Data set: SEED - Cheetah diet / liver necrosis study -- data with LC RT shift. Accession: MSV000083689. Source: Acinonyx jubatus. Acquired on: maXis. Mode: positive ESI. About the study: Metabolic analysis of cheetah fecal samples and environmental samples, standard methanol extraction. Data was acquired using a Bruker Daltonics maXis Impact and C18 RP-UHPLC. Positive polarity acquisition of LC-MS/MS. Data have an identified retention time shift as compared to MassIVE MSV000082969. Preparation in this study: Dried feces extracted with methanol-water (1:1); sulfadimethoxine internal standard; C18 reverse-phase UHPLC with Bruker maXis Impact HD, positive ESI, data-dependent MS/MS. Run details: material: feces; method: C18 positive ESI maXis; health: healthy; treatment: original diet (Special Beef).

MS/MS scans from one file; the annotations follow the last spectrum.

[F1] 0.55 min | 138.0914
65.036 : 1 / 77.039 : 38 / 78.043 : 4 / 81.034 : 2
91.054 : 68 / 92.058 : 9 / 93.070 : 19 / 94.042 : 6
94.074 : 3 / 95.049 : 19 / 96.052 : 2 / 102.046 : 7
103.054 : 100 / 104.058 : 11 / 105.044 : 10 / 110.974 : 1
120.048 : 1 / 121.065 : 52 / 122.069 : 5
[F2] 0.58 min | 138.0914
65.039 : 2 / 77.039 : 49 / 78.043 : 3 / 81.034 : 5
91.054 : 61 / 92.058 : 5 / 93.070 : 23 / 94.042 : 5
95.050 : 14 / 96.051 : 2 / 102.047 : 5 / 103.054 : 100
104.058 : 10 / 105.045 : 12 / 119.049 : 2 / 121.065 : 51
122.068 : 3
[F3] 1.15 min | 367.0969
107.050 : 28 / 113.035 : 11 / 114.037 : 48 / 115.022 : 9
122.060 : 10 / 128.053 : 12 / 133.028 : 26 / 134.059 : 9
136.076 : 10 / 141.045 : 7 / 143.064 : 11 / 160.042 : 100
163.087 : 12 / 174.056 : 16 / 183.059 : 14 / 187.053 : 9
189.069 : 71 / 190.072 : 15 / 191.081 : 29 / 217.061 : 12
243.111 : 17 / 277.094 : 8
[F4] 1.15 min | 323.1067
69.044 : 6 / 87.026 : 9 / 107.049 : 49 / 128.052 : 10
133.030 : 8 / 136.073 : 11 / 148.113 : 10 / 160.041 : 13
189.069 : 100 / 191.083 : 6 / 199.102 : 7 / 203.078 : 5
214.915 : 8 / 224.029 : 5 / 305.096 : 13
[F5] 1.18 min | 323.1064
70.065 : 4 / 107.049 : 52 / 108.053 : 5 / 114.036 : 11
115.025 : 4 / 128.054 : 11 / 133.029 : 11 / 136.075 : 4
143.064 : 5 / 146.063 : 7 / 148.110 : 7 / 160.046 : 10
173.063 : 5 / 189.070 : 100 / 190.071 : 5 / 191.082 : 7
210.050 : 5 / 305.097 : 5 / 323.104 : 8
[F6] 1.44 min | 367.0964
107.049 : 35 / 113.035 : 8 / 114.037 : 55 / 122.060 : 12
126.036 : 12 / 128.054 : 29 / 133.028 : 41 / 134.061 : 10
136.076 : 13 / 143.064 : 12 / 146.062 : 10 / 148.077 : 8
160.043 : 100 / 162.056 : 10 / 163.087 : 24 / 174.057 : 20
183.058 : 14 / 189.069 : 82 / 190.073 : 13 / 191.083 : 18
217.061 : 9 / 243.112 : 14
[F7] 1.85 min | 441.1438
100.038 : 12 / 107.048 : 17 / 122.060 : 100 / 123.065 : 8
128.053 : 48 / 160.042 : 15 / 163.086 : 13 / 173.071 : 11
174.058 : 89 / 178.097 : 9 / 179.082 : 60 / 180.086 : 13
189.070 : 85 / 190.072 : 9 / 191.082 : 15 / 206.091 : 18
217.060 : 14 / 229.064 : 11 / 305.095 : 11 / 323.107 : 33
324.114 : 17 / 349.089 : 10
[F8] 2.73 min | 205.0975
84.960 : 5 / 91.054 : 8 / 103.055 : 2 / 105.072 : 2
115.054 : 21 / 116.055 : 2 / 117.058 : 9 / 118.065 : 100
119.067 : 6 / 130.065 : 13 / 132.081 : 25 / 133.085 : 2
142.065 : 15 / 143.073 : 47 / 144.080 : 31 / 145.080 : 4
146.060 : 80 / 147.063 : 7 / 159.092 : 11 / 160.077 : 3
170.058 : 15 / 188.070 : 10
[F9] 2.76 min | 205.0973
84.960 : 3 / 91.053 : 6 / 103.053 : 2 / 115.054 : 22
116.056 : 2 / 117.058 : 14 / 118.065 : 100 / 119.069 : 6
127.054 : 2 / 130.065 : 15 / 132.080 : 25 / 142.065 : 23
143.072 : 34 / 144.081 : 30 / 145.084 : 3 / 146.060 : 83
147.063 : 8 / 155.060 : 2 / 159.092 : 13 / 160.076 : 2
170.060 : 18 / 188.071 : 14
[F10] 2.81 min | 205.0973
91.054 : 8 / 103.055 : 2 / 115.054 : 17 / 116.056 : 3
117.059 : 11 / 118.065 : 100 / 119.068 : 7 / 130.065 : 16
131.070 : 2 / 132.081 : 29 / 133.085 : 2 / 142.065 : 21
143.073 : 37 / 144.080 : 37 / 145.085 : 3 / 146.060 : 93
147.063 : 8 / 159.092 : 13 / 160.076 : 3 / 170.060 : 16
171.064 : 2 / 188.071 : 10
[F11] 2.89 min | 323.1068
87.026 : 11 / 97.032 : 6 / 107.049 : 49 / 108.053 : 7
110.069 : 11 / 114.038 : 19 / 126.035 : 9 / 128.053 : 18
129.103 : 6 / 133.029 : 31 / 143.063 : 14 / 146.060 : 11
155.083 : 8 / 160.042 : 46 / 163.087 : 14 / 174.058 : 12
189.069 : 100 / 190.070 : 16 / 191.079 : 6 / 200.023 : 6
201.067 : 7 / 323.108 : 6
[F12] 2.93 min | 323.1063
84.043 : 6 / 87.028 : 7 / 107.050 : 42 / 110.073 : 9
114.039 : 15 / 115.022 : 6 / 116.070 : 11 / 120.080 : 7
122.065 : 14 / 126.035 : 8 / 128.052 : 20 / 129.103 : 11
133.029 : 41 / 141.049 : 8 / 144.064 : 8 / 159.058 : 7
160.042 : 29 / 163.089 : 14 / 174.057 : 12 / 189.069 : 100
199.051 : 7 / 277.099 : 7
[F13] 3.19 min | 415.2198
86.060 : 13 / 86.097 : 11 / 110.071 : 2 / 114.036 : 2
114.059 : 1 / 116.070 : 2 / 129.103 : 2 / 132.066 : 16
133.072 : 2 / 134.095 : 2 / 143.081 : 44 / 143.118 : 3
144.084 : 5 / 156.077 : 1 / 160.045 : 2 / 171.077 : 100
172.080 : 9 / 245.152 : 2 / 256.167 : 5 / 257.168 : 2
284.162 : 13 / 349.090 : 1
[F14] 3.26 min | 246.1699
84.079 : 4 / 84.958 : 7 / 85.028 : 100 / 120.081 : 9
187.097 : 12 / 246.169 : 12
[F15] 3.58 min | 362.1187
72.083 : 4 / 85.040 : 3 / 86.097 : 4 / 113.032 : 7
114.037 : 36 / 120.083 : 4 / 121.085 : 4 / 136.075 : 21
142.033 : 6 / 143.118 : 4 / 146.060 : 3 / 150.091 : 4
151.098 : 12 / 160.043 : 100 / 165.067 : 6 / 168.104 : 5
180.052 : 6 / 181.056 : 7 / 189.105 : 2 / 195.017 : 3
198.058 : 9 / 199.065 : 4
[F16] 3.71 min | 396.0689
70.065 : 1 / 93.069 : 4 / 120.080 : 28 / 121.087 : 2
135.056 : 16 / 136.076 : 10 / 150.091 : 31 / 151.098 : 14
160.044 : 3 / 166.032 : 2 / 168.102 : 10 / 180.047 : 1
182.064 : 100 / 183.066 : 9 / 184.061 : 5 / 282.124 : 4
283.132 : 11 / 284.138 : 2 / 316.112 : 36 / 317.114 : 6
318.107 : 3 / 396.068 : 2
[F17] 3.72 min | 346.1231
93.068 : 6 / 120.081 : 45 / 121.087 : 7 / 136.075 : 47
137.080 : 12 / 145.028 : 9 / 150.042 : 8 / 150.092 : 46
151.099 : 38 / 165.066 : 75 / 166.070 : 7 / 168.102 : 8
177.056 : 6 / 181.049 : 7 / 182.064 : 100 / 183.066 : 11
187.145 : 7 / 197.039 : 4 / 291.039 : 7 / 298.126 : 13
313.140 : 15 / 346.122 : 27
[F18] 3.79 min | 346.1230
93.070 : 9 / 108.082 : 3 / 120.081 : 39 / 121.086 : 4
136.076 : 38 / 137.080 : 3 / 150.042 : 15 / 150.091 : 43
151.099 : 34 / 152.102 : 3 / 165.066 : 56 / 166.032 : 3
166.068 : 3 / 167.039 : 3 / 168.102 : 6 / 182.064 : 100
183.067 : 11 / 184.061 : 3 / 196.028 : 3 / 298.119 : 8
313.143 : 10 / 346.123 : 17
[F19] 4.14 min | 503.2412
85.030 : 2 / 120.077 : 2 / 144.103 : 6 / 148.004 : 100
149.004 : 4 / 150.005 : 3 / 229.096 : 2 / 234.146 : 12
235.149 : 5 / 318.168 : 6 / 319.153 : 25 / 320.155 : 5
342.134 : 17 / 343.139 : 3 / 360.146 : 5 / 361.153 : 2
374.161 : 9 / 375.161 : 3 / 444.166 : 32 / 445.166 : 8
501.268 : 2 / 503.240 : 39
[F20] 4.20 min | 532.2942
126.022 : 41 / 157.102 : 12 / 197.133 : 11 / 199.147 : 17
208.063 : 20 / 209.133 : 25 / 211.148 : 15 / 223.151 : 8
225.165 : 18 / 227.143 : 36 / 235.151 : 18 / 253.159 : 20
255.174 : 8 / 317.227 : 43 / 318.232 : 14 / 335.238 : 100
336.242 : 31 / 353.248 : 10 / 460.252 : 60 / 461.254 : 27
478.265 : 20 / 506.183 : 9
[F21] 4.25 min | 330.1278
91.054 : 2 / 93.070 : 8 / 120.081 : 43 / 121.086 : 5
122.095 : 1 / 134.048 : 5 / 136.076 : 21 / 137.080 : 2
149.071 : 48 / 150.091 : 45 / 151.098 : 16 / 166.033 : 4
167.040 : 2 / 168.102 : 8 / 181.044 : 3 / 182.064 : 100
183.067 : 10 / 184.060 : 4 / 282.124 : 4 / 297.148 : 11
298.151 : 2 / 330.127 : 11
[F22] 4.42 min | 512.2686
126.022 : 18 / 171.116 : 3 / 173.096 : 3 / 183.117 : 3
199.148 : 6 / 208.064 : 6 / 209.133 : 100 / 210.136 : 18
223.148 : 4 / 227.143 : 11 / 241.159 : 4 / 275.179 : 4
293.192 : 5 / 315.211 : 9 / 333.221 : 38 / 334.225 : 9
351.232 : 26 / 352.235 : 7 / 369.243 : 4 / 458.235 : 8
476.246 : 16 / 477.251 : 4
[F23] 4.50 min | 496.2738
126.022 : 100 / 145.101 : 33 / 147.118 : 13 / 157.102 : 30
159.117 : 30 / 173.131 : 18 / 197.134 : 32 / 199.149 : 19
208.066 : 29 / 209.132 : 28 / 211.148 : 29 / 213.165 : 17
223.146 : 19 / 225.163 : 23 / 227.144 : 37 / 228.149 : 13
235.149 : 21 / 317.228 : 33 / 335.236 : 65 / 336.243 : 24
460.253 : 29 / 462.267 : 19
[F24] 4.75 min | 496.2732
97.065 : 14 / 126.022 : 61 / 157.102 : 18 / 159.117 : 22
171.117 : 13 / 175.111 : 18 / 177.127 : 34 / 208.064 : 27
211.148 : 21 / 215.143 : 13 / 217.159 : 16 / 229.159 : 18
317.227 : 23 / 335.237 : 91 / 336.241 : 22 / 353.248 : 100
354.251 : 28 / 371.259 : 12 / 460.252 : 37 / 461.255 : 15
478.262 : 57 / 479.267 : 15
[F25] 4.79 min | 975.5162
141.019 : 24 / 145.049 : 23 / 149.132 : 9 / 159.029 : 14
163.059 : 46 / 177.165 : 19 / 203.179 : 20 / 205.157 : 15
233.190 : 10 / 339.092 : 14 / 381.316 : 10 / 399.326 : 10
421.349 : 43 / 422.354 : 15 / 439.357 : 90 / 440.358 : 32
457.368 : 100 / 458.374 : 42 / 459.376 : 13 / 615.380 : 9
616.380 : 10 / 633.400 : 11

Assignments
F1 (138.0914): Putatively Tyramine (C8H11NO, [M+H]+): NCCc1ccc(O)cc1.
Assigned peaks: 77.039: C6H5+ phenyl; 91.054: C7H7+ benzyl/tropylium; 93.070: C7H9+ loss of CH3NO; 95.049: C6H7O+ loss of C2H5N; 103.054: C8H7+ loss of H2O + NH3; 121.065: C8H9O+ loss of NH3
F2 (138.0914): Tyramine, C8H11NO, [M+H]+, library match (level 2). SMILES c1cc(O)ccc1CCN.
Assigned peaks: 77.039: C6H5+ phenyl; 91.054: C7H7+ benzyl/tropylium; 93.070: C7H9+ loss of CH3NO; 95.050: C6H7O+ loss of C2H5N; 103.054: C8H7+ loss of H2O + NH3; 121.065: C8H9O+ loss of NH3
F3 (367.0969): Ion C16H19N2O6S+, likely [M+H]+ of C16H18N2O6S; structure open. (p = 0.93).
Assigned peaks: 107.050: C7H7O+; 113.035: C4H5N2O2+; 114.037: C5H8NS+; 115.022: C5H7OS+; 122.060: C7H8NO+; 128.053: C6H10NS+; 133.028: C8H5O2+; 134.059: C8H8NO+; 136.076: C8H10NO+; 141.045: C9H5N2+; 143.064: C6H11N2S+; 160.042: C6H10NO2S+; 163.087: C9H11N2O+; 183.059: C8H11N2OS+; 187.053: C7H11N2O2S+; 191.081: C10H11N2O2+; 217.061: C11H9N2O3+
F4 (323.1067): Ion C15H19N2O4S+, likely [M+H]+ of C15H18N2O4S; structure open.
Assigned peaks: 69.044: C3H5N2+; 87.026: C4H7S+; 107.049: C7H7O+; 189.069: C7H13N2O2S+; 305.096: C15H17N2O3S+ loss of H2O
F5 (323.1064): Ion C15H19N2O4S+, likely [M+H]+ of C15H18N2O4S; structure open.
Assigned peaks: 70.065: C4H8N+; 107.049: C7H7O+; 114.036: C5H8NS+; 133.029: C8H5O2+; 136.075: C8H10NO+; 143.064: C6H11N2S+; 146.063: C6H12NOS+; 173.063: C8H13O2S+; 189.070: C7H13N2O2S+; 191.082: C10H11N2O2+; 323.104: precursor
F6 (367.0964): Ion C16H19N2O6S+, likely [M+H]+ of C16H18N2O6S; structure open. (p = 0.96).
Assigned peaks: 107.049: C7H7O+; 113.035: C4H5N2O2+; 114.037: C5H8NS+; 122.060: C7H8NO+; 126.036: C6H8NS+; 128.054: C6H10NS+; 133.028: C8H5O2+; 134.061: C8H8NO+; 136.076: C8H10NO+; 143.064: C6H11N2S+; 160.043: C6H10NO2S+; 162.056: C9H8NO2+; 163.087: C9H11N2O+; 183.058: C8H11N2OS+; 189.069: C7H13N2O2S+; 217.061: C11H9N2O3+; 243.112: C14H15N2O2+
F7 (441.1438): Ion C18H25N4O7S+, likely [M+H]+ of C18H24N4O7S; structure open.
Assigned peaks: 107.048: C5H5N3+•; 122.060: C7H8NO+; 128.053: C6H10NS+; 160.042: C6H10NO2S+; 163.086: C9H11N2O+; 173.071: C10H9N2O+; 174.058: C7H12NO2S+; 178.097: C9H12N3O+; 179.082: C9H11N2O2+; 191.082: C10H11N2O2+; 305.095: C15H17N2O3S+; 323.107: C15H19N2O4S+; 324.114: C15H20N2O4S+•; 349.089: C15H15N3O7+•
F8 (205.0975): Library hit: Tryptophan; C11H12N2O2; [M+H]+; NC(Cc1c[nH]c2ccccc12)C(=O)O.
Assigned peaks: 91.054: C7H7+; 115.054: C9H7+ loss of C2H6N2O2; 118.065: C8H8N+ loss of C3H5NO2; 130.065: C9H8N+ indolylmethyl (quinolinium); 132.081: C9H10N+ loss of C2H3NO2; 142.065: C10H8N+ loss of CH5NO2; 143.073: C10H9N+•; 144.080: C10H10N+ loss of CH3NO2; 146.060: C9H8NO+ loss of C2H5NO; 159.092: C10H11N2+ tryptophan immonium; 188.070: C11H10NO2+ loss of NH3
F9 (205.0973): C11H12N2O2, seen as [M+H]+. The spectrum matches Tryptophan, NC(Cc1c[nH]c2ccccc12)C(=O)O (MSI level 2).
Assigned peaks: 115.054: C9H7+ loss of C2H6N2O2; 117.058: C8H7N+•; 118.065: C8H8N+ loss of C3H5NO2; 127.054: C10H7+ loss of CH6N2O2; 130.065: C9H8N+ indolylmethyl (quinolinium); 132.080: C9H10N+ loss of C2H3NO2; 142.065: C10H8N+ loss of CH5NO2; 143.072: C10H9N+•; 144.081: C10H10N+ loss of CH3NO2; 146.060: C9H8NO+ loss of C2H5NO; 159.092: C10H11N2+ tryptophan immonium; 170.060: C11H8NO+ loss of H2O + NH3; 188.071: C11H10NO2+ loss of NH3
F10 (205.0973): C11H12N2O2, seen as [M+H]+. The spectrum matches Tryptophan, NC(Cc1c[nH]c2ccccc12)C(=O)O (MSI level 2).
Assigned peaks: 91.054: C7H7+; 115.054: C9H7+ loss of C2H6N2O2; 118.065: C8H8N+ loss of C3H5NO2; 130.065: C9H8N+ indolylmethyl (quinolinium); 132.081: C9H10N+ loss of C2H3NO2; 142.065: C10H8N+ loss of CH5NO2; 143.073: C10H9N+•; 144.080: C10H10N+ loss of CH3NO2; 146.060: C9H8NO+ loss of C2H5NO; 159.092: C10H11N2+ tryptophan immonium; 170.060: C11H8NO+ loss of H2O + NH3; 188.071: C11H10NO2+ loss of NH3
F11 (323.1068): Ion C15H19N2O4S+, likely [M+H]+ of C15H18N2O4S; structure open.
Assigned peaks: 87.026: C4H7S+; 107.049: C7H7O+; 114.038: C5H8NS+; 128.053: C6H10NS+; 133.029: C8H5O2+; 143.063: C6H11N2S+; 146.060: C9H8NO+; 160.042: C6H10NO2S+; 163.087: C9H11N2O+; 174.058: C7H12NO2S+; 189.069: C7H13N2O2S+; 323.108: precursor
F12 (323.1063): Ion C15H19N2O4S+, likely [M+H]+ of C15H18N2O4S; structure open. (p = 0.93).
Assigned peaks: 107.050: C7H7O+; 115.022: C5H7OS+; 116.070: C5H10NO2+; 120.080: C8H10N+; 128.052: C6H10NS+; 129.103: C6H13N2O+; 133.029: C8H5O2+; 141.049: C6H9N2S+; 159.058: C6H11N2OS+; 160.042: C6H10NO2S+; 174.057: C7H12NO2S+; 189.069: C7H13N2O2S+; 199.051: C11H7N2O2+; 277.099: C14H17N2O2S+ loss of CH2O2
F13 (415.2198): Ion C18H31N4O7+, likely [M+H]+ of C18H30N4O7; structure open.
Possible structures for C18H30N4O7 [M+H]+ (probability): CC(C)CC(NC(=O)CNC(=O)C1CC(O)CN1)C(=O)N1CC(O)CC1C(=O)O (in silico) (7%); CC(=O)NC(C)C(=O)NCC(=O)NC(CC(C)C)C(=O)N1CC(O)CC1C(=O)O (in silico) (3%); something else (90%)
Assigned peaks: 86.060: C4H8NO+; 86.097: C5H12N+; 132.066: C5H10NO3+; 143.081: C6H11N2O2+; 171.077: C7H11N2O3+
F14 (246.1699): The ion is C12H24NO4+. (p = 0.99).
Assigned peaks: 85.028: C4H5O2+; 120.081: C8H10N+; 187.097: C9H15O4+ loss of C3H9N; 246.169: precursor
F15 (362.1187): Ion C17H20N3O4S+, likely [M+H]+ of C17H19N3O4S; structure open. (p = 0.91).
Possible structures for C17H19N3O4S [M+H]+ (probability): COc1ccc2[nH]c(S(=O)Cc3ncc(C)c(OC)c3C)nc2c1O (18%); COc1ccc2c(c1)N=C(S(=O)Cc1ncc(C)c(OC)c1C)[NH+]2[O-] (9%); something else (73%)
Assigned peaks: 86.097: C5H12N+; 114.037: C5H8NS+; 121.085: C5H13O3+; 136.075: C8H10NO+; 142.033: C6H8NOS+; 143.118: C7H15N2O+; 150.091: C9H12NO+; 160.043: C6H10NO2S+; 198.058: C9H12NO2S+
F16 (396.0689): Ion C16H18N3O5S2+, likely [M+H]+ of C16H17N3O5S2; structure open.
Possible structures for C16H17N3O5S2 [M+H]+ (probability): COc1c(C)cnc(CSc2nc3ccc(OS(=O)(=O)O)cc3[nH]2)c1C (in silico) (22%); something else (78%)
Assigned peaks: 120.080: C8H10N+; 135.056: C7H7N2O+; 136.076: C8H10NO+; 150.091: C9H12NO+; 168.102: C9H14NO2+; 182.064: C9H12NOS+; 184.061: C8H10NO4+; 282.124: C16H16N3O2+; 283.132: C16H17N3O2+•; 316.112: C16H18N3O2S+ loss of SO3; 396.068: precursor
F17 (346.1231): Ion C17H20N3O3S+, likely [M+H]+ of C17H19N3O3S; structure open.
Possible structures for C17H19N3O3S [M+H]+ (probability): COc1cc2[nH]c(SCc3ncc(C)c(OC)c3C)nc2cc1O (in silico) (8%); COc1ccc2c(c1)N=C(SCc1ncc(C)c(OC)c1C)[NH+]2[O-] (6%); COc1ccc2nc(SCc3ncc(C)c(OC)c3C)[nH]c2c1O (in silico) (3%); something else (83%)
Assigned peaks: 120.081: C8H10N+; 136.075: C8H10NO+; 145.028: C9H5O2+; 150.092: C9H12NO+; 151.099: C9H13NO+•; 165.066: C8H9N2O2+; 168.102: C9H14NO2+; 182.064: C9H12NOS+; 346.122: precursor
F18 (346.1230): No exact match. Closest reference: Ufiprazole, COc1ccc2nc(SCc3ncc(C)c(OC)c3C)[nH]c2c1 ([M+H]+ 330.1271), shifted by +15.9949 (+O). That gives C17H19N3O3S ([M+H]+). The formula is firmer than the structure.
Assigned peaks: 93.070: C7H9+; 108.082: C7H10N+; 120.081: C8H10N+; 136.076: C8H10NO+; 150.042: C7H6N2O2+•; 150.091: C9H12NO+; 165.066: C8H9N2O2+; 166.032: C8H8NOS+; 182.064: C9H12NOS+; 298.119: C16H16N3O3+ loss of CH4S; 313.143: C17H19N3O3+•; 346.123: precursor
F19 (503.2412): Ion C21H40N2NaO8S+, likely [M+Na]+ of C21H40N2O8S; structure open. (p = 0.95).
Possible structures for C21H40N2O8S [M+Na]+ (probability): C[N+](C)(C)CC(CC(=O)[O-])OC(=O)CCCCCCCCCCC(=O)NCCS(=O)(=O)O (in silico) (22%); something else (78%)
Assigned peaks: 234.146: C12H21NNaO2+; 319.153: C18H23O5+; 342.134: C14H25NNaO5S+; 360.146: C14H27NNaO6S+; 374.161: C15H29NNaO6S+; 444.166: C18H31NNaO8S+ loss of C3H9N; 503.240: precursor
F20 (532.2942): Ion C26H46NO8S+, likely [M+H]+ of C26H45NO8S; structure open.
Possible structures for C26H45NO8S [M+H]+ (probability): CC(CCC(=O)NCCS(=O)(=O)O)C1CCC2(O)C3C(O)CC4CC(O)CC(O)C4(C)C3CCC12C (4%); CC(CCC(=O)NCCS(=O)(=O)O)C1CCC2C3C(O)C(O)C4CC(O)CCC4(C)C3CC(O)C12C (in silico) (3%); CC(CCC(=O)NCCS(=O)(=O)O)C1CCC2C3C(O)CC4CC(O)CC(O)C4(C)C3CC(O)C12C (in silico) (3%); something else (90%)
Assigned peaks: 126.022: C2H8NO3S+; 157.102: C12H13+; 197.133: C15H17+; 208.063: C7H14NO4S+; 209.133: C16H17+; 211.148: C16H19+; 223.151: C14H23S+; 225.165: C17H21+; 227.143: C16H19O+; 235.151: C15H23S+; 253.159: C18H21O+; 255.174: C18H23O+; 317.227: C24H29+; 335.238: C24H31O+; 353.248: C24H33O2+; 460.252: C26H38NO4S+ loss of H8O4
F21 (330.1278): Neutral formula C17H19N3O2S ([M+H]+); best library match Ufiprazole, SMILES COc1ccc2nc(SCc3ncc(C)c(OC)c3C)[nH]c2c1.
Assigned peaks: 91.054: C7H7+; 93.070: C7H9+; 120.081: C8H10N+; 136.076: C8H10NO+; 149.071: C8H9N2O+; 150.091: C9H12NO+; 151.098: C9H13NO+•; 166.033: C8H8NOS+; 168.102: C9H14NO2+; 181.044: C8H9N2OS+; 182.064: C9H12NOS+; 282.124: C16H16N3O2+ loss of CH4S; 297.148: C17H19N3O2+•; 330.127: precursor
F22 (512.2686): Ion C26H42NO7S+, likely [M+H]+ of C26H41NO7S; structure open.
Possible structures for C26H41NO7S [M+H]+ (probability): CC(CCC(=O)NCCS(=O)(=O)O)C1CCC2C3C(O)CC4=CC(=O)CCC4(C)C3CC(O)C12C (in silico) (11%); something else (89%)
Assigned peaks: 126.022: C2H8NO3S+; 199.148: C15H19+; 208.064: C7H14NO4S+; 209.133: C16H17+; 223.148: C17H19+; 227.143: C16H19O+; 241.159: C17H21O+; 275.179: C21H23+; 315.211: C24H27+; 333.221: C24H29O+; 351.232: C24H31O2+; 458.235: C26H36NO4S+ loss of 3 H2O; 476.246: C26H38NO5S+ loss of 2 H2O
F23 (496.2738): The ion is C26H42NO6S+.
Assigned peaks: 126.022: C2H8NO3S+; 145.101: C11H13+; 159.117: C12H15+; 209.132: C16H17+; 211.148: C16H19+; 225.163: C17H21+; 227.144: C16H19O+; 235.149: C18H19+; 335.236: C24H31O+; 460.253: C26H38NO4S+ loss of 2 H2O
F24 (496.2732): Ion C26H42NO6S+, likely [M+H]+ of C26H41NO6S; structure open. Class: Steroids and steroid derivatives. (p = 0.86).
Possible structures for C26H41NO6S [M+H]+ (probability): CC(CCC(=O)NCCS(=O)(=O)O)C1CCC2C3C(O)CC4=CC(=O)CCC4(C)C3CCC12C (17%); CC(CCC(=O)NCCS(=O)(=O)O)C1CCC2C3CCC4CC(=O)CCC4(C)C3=CC(O)C12C (in silico) (4%); something else (79%)
Assigned peaks: 97.065: C6H9O+; 126.022: C2H8NO3S+; 157.102: C12H13+; 159.117: C12H15+; 171.117: C13H15+; 175.111: C12H15O+; 177.127: C12H17O+; 208.064: C7H14NO4S+; 211.148: C16H19+; 215.143: C15H19O+; 217.159: C15H21O+; 229.159: C16H21O+; 317.227: C24H29+; 335.237: C24H31O+; 353.248: C24H33O2+; 371.259: C24H35O3+; 460.252: C26H38NO4S+ loss of 2 H2O; 478.262: C26H40NO5S+ loss of H2O
F25 (975.5162): Ion C48H79O20+, likely [M+H]+ of C48H78O20; structure open.
Assigned peaks: 141.019: C6H5O4+; 145.049: C6H9O4+; 149.132: C11H17+; 159.029: C6H7O5+; 203.179: C15H23+; 233.190: C16H25O+; 339.092: C12H19O11+; 381.316: C27H41O+; 399.326: C27H43O2+; 439.357: C30H47O2+; 457.368: C30H49O3+; 633.400: C36H57O9+
